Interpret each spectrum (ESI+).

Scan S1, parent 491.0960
peaks = [(473.0852, 100, "C26H17O9+"), (323.0540, 29, "C18H11O6+"), (474.0886, 17), (491.0955, 13, "C26H19O10+ (precursor)"), (417.0955, 8, "C24H17O7+")]
Call: The ion is C26H19O10+. Confidence 0.94. Retention time: 350 s.

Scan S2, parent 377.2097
peaks = [(331.2045, 100, "C24H27O+"), (279.1736, 96, "C20H23O+"), (313.1940, 37, "C24H25+"), (377.2074, 36, "C25H29O3+ (precursor)"), (359.1995, 35, "C25H27O2+"), (259.1476, 34, "C20H19+"), (317.1880, 28), (341.1889, 25, "C25H25O+"), (261.1630, 22, "C20H21+"), (303.2099, 20, "C23H27+")]
Call: The ion is C25H29O3+. Confidence 0.99. Retention time: 357 s.

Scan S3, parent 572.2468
peaks = [(273.0751, 100, "C15H13O5+"), (257.0802, 59, "C15H13O4+"), (572.2457, 22, "C30H38NO10+ (precursor)"), (301.0695, 21, "C16H13O6+"), (283.0593, 16, "C16H11O5+"), (149.1321, 10, "C11H17+"), (285.0751, 8, "C16H13O5+"), (358.0911, 7, "C18H16NO7+"), (274.0782, 7), (226.1800, 6, "C13H24NO2+")]
Call: The ion is C30H38NO10+. Confidence 0.97. Retention time: 360 s.

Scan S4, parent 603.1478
peaks = [(301.0697, 100, "C16H13O6+"), (303.0853, 24, "C16H15O6+"), (283.0591, 18, "C16H11O5+"), (302.0730, 9), (229.0853, 5, "C14H13O3+"), (285.0747, 5, "C16H13O5+")]
Call: The ion is C32H27O12+. Confidence 0.98. Retention time: 360 s.

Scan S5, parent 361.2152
peaks = [(361.2147, 100, "C25H29O2+ (precursor)"), (275.1422, 95, "C20H19O+"), (201.1268, 33, "C14H17O+"), (247.1473, 24, "C19H19+"), (260.1188, 17, "C19H16O+•"), (173.0956, 16, "C12H13O+"), (333.2199, 14, "C24H29O+"), (276.1457, 12), (343.2029, 12), (145.1007, 9, "C11H13+")]
Call: The ion is C25H29O2+. Confidence 0.96. Retention time: 365 s.

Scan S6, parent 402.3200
peaks = [(342.2991, 100, "C20H40NO3+"), (278.2834, 73, "C19H36N+"), (135.0801, 54, "C9H11O+"), (296.2939, 51, "C19H38NO+"), (324.2887, 47, "C20H38NO2+"), (146.0808, 43, "C6H12NO3+"), (402.3198, 39, "C22H44NO5+ (precursor)"), (60.0445, 39, "C2H6NO+"), (74.0235, 33, "C2H4NO2+"), (95.0853, 19, "C7H11+")]
Call: Likely formula C22H43NO5 ([M+H]+, ion C22H44NO5+). Class: Carboxylic acids and derivatives. Confidence 0.96. Retention time: 368 s.

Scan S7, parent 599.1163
peaks = [(581.1058, 100, "C32H21O11+"), (582.1091, 21), (599.1162, 15, "C32H23O12+ (precursor)"), (521.0849, 12, "C30H17O9+"), (553.1117, 8, "C31H21O10+"), (441.0583, 8, "C25H13O8+"), (109.0281, 7, "C6H5O2+"), (399.0486, 7), (563.0956, 5, "C32H19O10+"), (429.0576, 5)]
Call: Likely formula C32H22O12 ([M+H]+, ion C32H23O12+). Confidence 0.93. Retention time: 374 s.

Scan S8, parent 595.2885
peaks = [(303.0855, 100, "C16H15O6+"), (285.0750, 22, "C16H13O5+"), (229.0854, 14, "C14H13O3+"), (259.0959, 11, "C15H15O4+"), (257.0801, 11, "C15H13O4+"), (304.0888, 8), (273.0753, 8, "C15H13O5+"), (275.1997, 5, "C18H27O2+")]
Call: The ion is C34H43O9+. Confidence 0.96. Retention time: 383 s.

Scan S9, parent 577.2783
peaks = [(303.0854, 100, "C16H15O6+"), (285.0750, 54, "C16H13O5+"), (173.1321, 23, "C13H17+"), (257.0801, 21, "C15H13O4+"), (273.0751, 16, "C15H13O5+"), (229.0854, 14, "C14H13O3+"), (259.0963, 14, "C15H15O4+"), (151.0387, 13, "C8H7O3+"), (145.1008, 11, "C11H13+"), (559.2674, 11, "C34H39O7+")]
Call: The ion is C34H41O8+. Confidence 0.95. Retention time: 384 s.

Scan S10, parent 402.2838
peaks = [(314.2681, 100, "C18H36NO3+"), (268.2631, 61, "C17H34NO+"), (250.2523, 48, "C17H32N+"), (95.0853, 44, "C7H11+"), (296.2583, 42, "C18H34NO2+"), (81.0697, 42, "C6H9+"), (324.2528, 41, "C19H34NO3+"), (233.2259, 38, "C17H29+"), (107.0852, 32, "C8H11+"), (121.1010, 29, "C9H13+")]
Call: Likely formula C21H39NO6 ([M+H]+, ion C21H40NO6+). Confidence 0.94. Retention time: 387 s.

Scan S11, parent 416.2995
peaks = [(268.2628, 100, "C17H34NO+"), (250.2522, 91, "C17H32N+"), (314.2680, 75, "C18H36NO3+"), (200.0912, 60, "C9H14NO4+"), (356.2787, 59, "C20H38NO4+"), (398.2679, 55), (296.2574, 54, "C18H34NO2+"), (338.2678, 52, "C20H36NO3+"), (310.2731, 37, "C19H36NO2+"), (95.0853, 22, "C7H11+")]
Call: The ion is C22H42NO6+. Confidence 1.00. Retention time: 388 s.

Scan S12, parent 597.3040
peaks = [(303.0854, 100, "C16H15O6+"), (285.0748, 26, "C16H13O5+"), (229.0853, 14, "C14H13O3+"), (257.0801, 11, "C15H13O4+"), (259.0959, 11, "C15H15O4+"), (304.0887, 9), (273.0752, 7, "C15H13O5+"), (151.0385, 5, "C8H7O3+"), (213.0905, 5, "C14H13O2+"), (277.2155, 4, "C18H29O2+")]
Call: The ion is C34H45O9+. Confidence 0.95. Retention time: 399 s.

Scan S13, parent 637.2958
peaks = [(637.2954, 100, "C34H46NaO10+ (precursor)"), (335.2181, 40, "C18H32NaO4+"), (619.2848, 37, "C34H44NaO9+"), (317.2077, 27, "C18H30NaO3+"), (325.0672, 23, "C16H14NaO6+"), (601.2751, 12), (307.0567, 9, "C16H12NaO5+"), (620.2877, 8), (343.0774, 5, "C16H16NaO7+"), (336.2216, 4)]
Call: Likely formula C34H46O10 ([M+Na]+, ion C34H46NaO10+). Class: Benzene and substituted derivatives. Confidence 0.95. Retention time: 401 s.

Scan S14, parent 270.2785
peaks = [(270.2783, 100, "C17H36NO+ (precursor)"), (95.0852, 13, "C7H11+"), (81.0697, 10, "C6H9+"), (83.0853, 8, "C6H11+"), (109.1009, 7, "C8H13+"), (69.0698, 6, "C5H9+"), (67.0542, 6, "C5H7+"), (71.0490, 5, "C4H7O+"), (97.1009, 5, "C7H13+"), (252.2677, 4, "C17H34N+")]
Call: Likely formula C17H35NO ([M+H]+, ion C17H36NO+). Confidence 0.93. Retention time: 401 s.

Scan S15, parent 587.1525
peaks = [(285.0747, 100, "C16H13O5+"), (301.0695, 41, "C16H13O6+"), (283.0591, 13, "C16H11O5+"), (286.0782, 9), (269.0800, 8, "C16H13O4+")]
Call: The ion is C32H27O11+. Confidence 0.90. Retention time: 403 s.

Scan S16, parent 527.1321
peaks = [(151.0385, 100, "C8H7O3+"), (403.0796, 61, "C23H15O7+"), (445.0901, 47, "C25H17O8+"), (109.0281, 40, "C6H5O2+"), (343.0587, 36, "C21H11O5+"), (385.0690, 36, "C23H13O6+"), (413.0638, 34, "C24H13O7+"), (377.1004, 33, "C22H17O6+"), (495.1057, 32, "C29H19O8+"), (527.1320, 24, "C30H23O9+ (precursor)")]
Call: The ion is C30H23O9+. Confidence 0.97. Retention time: 418 s.

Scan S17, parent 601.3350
peaks = [(303.0852, 100, "C16H15O6+"), (273.0750, 60, "C15H13O5+"), (285.0747, 45, "C16H13O5+"), (601.3354, 23, "C34H49O9+ (precursor)"), (257.0800, 13, "C15H13O4+"), (259.0957, 13, "C15H15O4+"), (229.0852, 10, "C14H13O3+"), (304.0885, 10), (69.0698, 10, "C5H9+"), (83.0852, 9, "C6H11+")]
Call: The ion is C34H49O9+. Confidence 0.99. Retention time: 420 s.

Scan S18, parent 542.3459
peaks = [(69.0698, 100, "C5H9+"), (107.0852, 33, "C8H11+"), (173.0956, 29, "C12H13O+"), (134.0445, 28, "C4H8NO4+"), (83.0853, 26, "C6H11+"), (191.1061, 25, "C12H15O2+"), (57.0700, 18, "C4H9+"), (93.0696, 18, "C7H9+"), (157.1008, 16, "C12H13+"), (88.0391, 15, "C3H6NO2+")]
Call: Tentative composition C32H48NO6+. This ion alone may not settle the call. Confidence 0.64. Retention time: 432 s.

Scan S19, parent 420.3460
peaks = [(60.0445, 100, "C2H6NO+"), (164.1065, 58, "C10H14NO+"), (420.3472, 52, "C26H46NO3+ (precursor)"), (300.2887, 48, "C18H38NO2+"), (282.2782, 43, "C18H36NO+"), (105.0696, 21, "C8H9+"), (95.0852, 12, "C7H11+"), (69.0698, 10, "C5H9+"), (81.0697, 8, "C6H9+"), (270.2779, 7, "C17H36NO+")]
Call: Tentative composition C26H46NO3+. Confidence 0.78. Retention time: 436 s.

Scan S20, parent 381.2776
peaks = [(109.1009, 100, "C8H13+"), (381.2772, 45, "C26H37O2+ (precursor)"), (201.1632, 28, "C15H21+"), (67.0542, 23, "C5H7+"), (119.0852, 21, "C9H11+"), (177.0905, 19, "C11H13O2+"), (81.0697, 19, "C6H9+"), (95.0853, 16, "C7H11+"), (145.1007, 15, "C11H13+"), (179.1061, 14, "C11H15O2+")]
Call: Likely formula C26H40O4 ([M+H-2H2O]+, ion C26H37O2+). Confidence 0.81. Retention time: 446 s.
Chance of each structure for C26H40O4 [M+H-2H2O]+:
  COC1CC2C(C)(CCC23OC(C=C(C)C)CC3C)CC2C3C1=COC3CC2(C)O 0.11
  not listed 0.89

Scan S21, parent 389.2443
peaks = [(389.2433, 100, "C25H34NaO2+ (precursor)"), (237.1267, 32, "C17H17O+"), (214.1069, 22), (95.0853, 14, "C7H11+"), (69.0698, 12, "C5H9+"), (263.1427, 11, "C19H19O+"), (265.1579, 11, "C19H21O+"), (83.0852, 9, "C6H11+"), (319.2039, 9, "C23H27O+"), (107.0852, 7, "C8H11+")]
Call: The ion is C25H34NaO2+. This ion alone may not settle the call. Confidence 0.94. Retention time: 453 s.

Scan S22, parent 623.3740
peaks = [(623.3741, 100, "C32H56NaO10+ (precursor)"), (451.2653, 49, "C23H40NaO7+"), (405.2233, 20, "C21H34NaO6+"), (109.1009, 19, "C8H13+"), (273.0749, 10, "C15H13O5+"), (67.0542, 9, "C5H7+"), (195.0987, 7, "C9H16NaO3+"), (397.2571, 7, "C22H37O6+"), (452.2679, 6), (137.0957, 5, "C9H13O+")]
Call: Likely formula C32H56O10 ([M+Na]+, ion C32H56NaO10+). Confidence 0.95. Retention time: 453 s.

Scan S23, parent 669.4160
peaks = [(669.4159, 100, "C34H62NaO11+ (precursor)"), (451.2649, 39, "C23H40NaO7+"), (497.3069, 22, "C25H46NaO8+"), (109.1009, 16, "C8H13+"), (71.0490, 9, "C4H7O+"), (67.0542, 8, "C5H7+"), (241.1403, 7, "C11H22NaO4+"), (137.0958, 7, "C9H13O+"), (209.1142, 6, "C10H18NaO3+"), (452.2676, 5)]
Call: Likely formula C34H62O11 ([M+Na]+, ion C34H62NaO11+). Confidence 0.95. Retention time: 481 s.

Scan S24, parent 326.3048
peaks = [(88.0755, 100, "C4H10NO+"), (326.3044, 70, "C20H40NO2+ (precursor)"), (62.0601, 20, "C2H8NO+"), (284.2941, 14), (57.0700, 8, "C4H9+"), (71.0854, 7, "C5H11+"), (95.0853, 5, "C7H11+"), (85.1010, 4, "C6H13+"), (285.2971, 4)]
Call: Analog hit: Palmitoylethanolamide | CCCCCCCCCCCCCCCC(=O)NCCO | [M+H]+ | delta +26.0157 | +C2H2. Formula C20H39NO2, [M+H]+. Treat the relationship as a lead only. Retention time: 509 s.

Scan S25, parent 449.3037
peaks = [(95.0853, 100, "C7H11+"), (237.1268, 91, "C17H17O+"), (211.1112, 89, "C15H15O+"), (449.3020, 77, "C30H41O3+ (precursor)"), (173.0957, 56, "C12H13O+"), (69.0698, 46, "C5H9+"), (389.2825, 42, "C28H37O+"), (263.1425, 39, "C19H19O+"), (265.1580, 32, "C19H21O+"), (319.2045, 30, "C23H27O+")]
Call: Tentative composition C30H41O3+. Confidence 0.63. Retention time: 511 s.

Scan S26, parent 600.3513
peaks = [(273.0751, 100, "C15H13O5+"), (257.0802, 28, "C15H13O4+"), (600.3508, 23, "C34H50NO8+ (precursor)"), (274.0785, 17), (200.1640, 15, "C11H22NO2+"), (81.0697, 13, "C6H9+"), (95.0853, 11, "C7H11+"), (67.0542, 11, "C5H7+"), (301.0695, 9, "C16H13O6+"), (201.1674, 8)]
Call: The ion is C34H50NO8+. Confidence 0.95. Retention time: 511 s.

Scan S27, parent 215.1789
peaks = [(145.1008, 100, "C11H13+"), (215.1788, 43, "C16H23+ (precursor)"), (173.1320, 21, "C13H17+"), (159.1164, 13, "C12H15+"), (131.0853, 9, "C10H11+"), (187.1476, 7, "C14H19+"), (146.1042, 6), (173.1000, 4)]
Call: The ion is C16H23+. Confidence 1.00. Retention time: 544 s.

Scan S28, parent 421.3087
peaks = [(69.0698, 100, "C5H9+"), (389.2825, 61, "C28H37O+"), (263.1424, 41, "C19H19O+"), (264.1498, 40, "C19H20O+•"), (265.1576, 31, "C19H21O+"), (83.0853, 28, "C6H11+"), (225.1267, 27, "C16H17O+"), (421.3084, 24, "C29H41O2+ (precursor)"), (237.1267, 23, "C17H17O+"), (211.1112, 20, "C15H15O+")]
Call: Tentative composition C29H41O2+. Confidence 0.56. Retention time: 551 s.

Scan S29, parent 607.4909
peaks = [(81.0697, 100, "C6H9+"), (279.2311, 92, "C18H31O2+"), (95.0853, 88, "C7H11+"), (67.0542, 65, "C5H7+"), (109.1009, 60, "C8H13+"), (123.1165, 42, "C9H15+"), (137.1322, 22, "C10H17+"), (83.0853, 16, "C6H11+"), (69.0698, 16, "C5H9+"), (311.2574, 15, "C19H35O3+")]
Call: Tentative composition C37H67O6+. Confidence 0.54. Retention time: 567 s.

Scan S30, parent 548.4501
peaks = [(467.3712, 100, "C28H51O5+"), (109.1009, 47, "C8H13+"), (67.0542, 26, "C5H7+"), (95.0852, 19, "C7H11+"), (81.0696, 19, "C6H9+"), (173.1167, 18, "C9H17O3+"), (71.0854, 16, "C5H11+"), (57.0700, 15, "C4H9+"), (468.3745, 15), (83.0852, 11, "C6H11+")]
Call: Likely formula C30H58O7 ([M+NH4]+, ion C30H62NO7+). Confidence 0.94. Retention time: 573 s.

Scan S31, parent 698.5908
peaks = [(119.0853, 100, "C9H11+"), (264.2679, 32, "C18H34N+"), (74.0963, 29, "C4H12N+"), (95.0854, 26, "C7H11+"), (81.0697, 23, "C6H9+"), (306.2787, 23, "C20H36NO+"), (109.1010, 22, "C8H13+"), (337.2729, 19, "C21H37O3+"), (83.0854, 18, "C6H11+"), (239.2363, 17, "C16H31O+")]
Call: Formula C41H79NO7 ([M+H]+), rings plus double bonds: 3. No structure assigned. Retention time: 589 s.

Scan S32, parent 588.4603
peaks = [(275.1999, 100, "C18H27O2+"), (293.2106, 43, "C18H29O3+"), (95.0853, 24, "C7H11+"), (81.0698, 23, "C6H9+"), (107.0853, 21, "C8H11+"), (67.0542, 19, "C5H7+"), (109.1010, 19, "C8H13+"), (149.0960, 18, "C10H13O+"), (133.1008, 16, "C10H13+"), (147.1166, 15, "C11H15+")]
Call: Tentative composition C36H62NO5+. Confidence 0.59. Retention time: 591 s.

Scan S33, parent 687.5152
peaks = [(687.5135, 100, "C40H72NaO7+ (precursor)"), (351.2494, 19, "C19H36NaO4+"), (407.2756, 6, "C22H40NaO5+"), (109.1009, 4, "C8H13+"), (337.2726, 4, "C21H37O3+"), (95.0853, 4, "C7H11+"), (81.0697, 4, "C6H9+"), (67.0542, 4, "C5H7+"), (413.2515, 3, "C22H37O7+"), (352.2526, 2)]
Call: Likely formula C40H72O7 ([M+Na]+, ion C40H72NaO7+). This ion alone may not settle the call. Confidence 0.91. Retention time: 601 s.

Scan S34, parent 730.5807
peaks = [(109.1010, 100, "C8H13+"), (397.2574, 80, "C22H37O6+"), (467.3714, 50, "C28H51O5+"), (67.0542, 47, "C5H7+"), (71.0490, 41, "C4H7O+"), (481.3871, 31, "C29H53O5+"), (239.0906, 27, "C12H15O5+"), (95.0853, 21, "C7H11+"), (398.2608, 20), (173.1169, 17, "C9H17O3+")]
Call: Likely formula C41H76O9 ([M+NH4]+, ion C41H80NO9+). Confidence 0.95. Retention time: 613 s.

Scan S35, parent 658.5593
peaks = [(313.2728, 100, "C19H37O3+"), (95.0853, 59, "C7H11+"), (81.0697, 50, "C6H9+"), (591.4961, 43, "C37H67O5+"), (67.0542, 34, "C5H7+"), (109.1009, 33, "C8H13+"), (57.0700, 30, "C4H9+"), (71.0854, 29, "C5H11+"), (279.2313, 28, "C18H31O2+"), (83.0853, 27, "C6H11+")]
Call: The ion is C38H76NO7+. Confidence 0.99. Retention time: 620 s.

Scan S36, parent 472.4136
peaks = [(472.4131, 100, "C31H54NO2+ (precursor)"), (454.4032, 28, "C31H52NO+"), (81.0698, 6, "C6H9+"), (455.4053, 4), (58.0289, 4, "C2H4NO+"), (147.1164, 2, "C11H15+"), (95.0854, 2, "C7H11+"), (159.1165, 1, "C12H15+"), (397.3797, 1), (214.1073, 1)]
Call: Likely formula C31H53NO2 ([M+H]+, ion C31H54NO2+). Confidence 0.84. Retention time: 670 s.

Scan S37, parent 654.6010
peaks = [(60.0445, 100, "C2H6NO+"), (262.2520, 67, "C18H32N+"), (280.2626, 48, "C18H34NO+"), (636.5887, 28, "C40H78NO4+"), (298.2730, 20, "C18H36NO2+"), (95.0851, 18, "C7H11+"), (81.0697, 16, "C6H9+"), (618.5809, 14, "C40H76NO3+"), (69.0699, 13, "C5H9+"), (109.1010, 12, "C8H13+")]
Call: The ion is C40H80NO5+. Class: Sphingolipids. Confidence 1.00. Retention time: 718 s.

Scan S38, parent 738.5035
peaks = [(306.2783, 100, "C20H36NO+"), (597.4861, 85, "C39H65O4+"), (433.2312, 71), (304.2626, 59, "C20H34NO+"), (81.0697, 52, "C6H9+"), (120.9658, 49), (95.0853, 44, "C7H11+"), (67.0542, 34, "C5H7+"), (313.2727, 31, "C19H37O3+"), (93.0697, 28, "C7H9+")]
Call: The ion is C41H73NO8P+. Class: Glycerophospholipids. Confidence 0.98. Retention time: 723 s.

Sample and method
Organism: Alternaria
Instrument: Q Exactive
Preparation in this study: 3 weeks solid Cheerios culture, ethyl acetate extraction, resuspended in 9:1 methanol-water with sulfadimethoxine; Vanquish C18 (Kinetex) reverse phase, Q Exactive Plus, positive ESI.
Sample: time: 3 weeks; material: fungal culture extract; extract: ethyl acetate; method: C18 reverse phase, positive ESI, Q Exactive
Title: Chemical and Genetic Fungal Diversity
Tags: LCMS, ALTERNARIA
Accession: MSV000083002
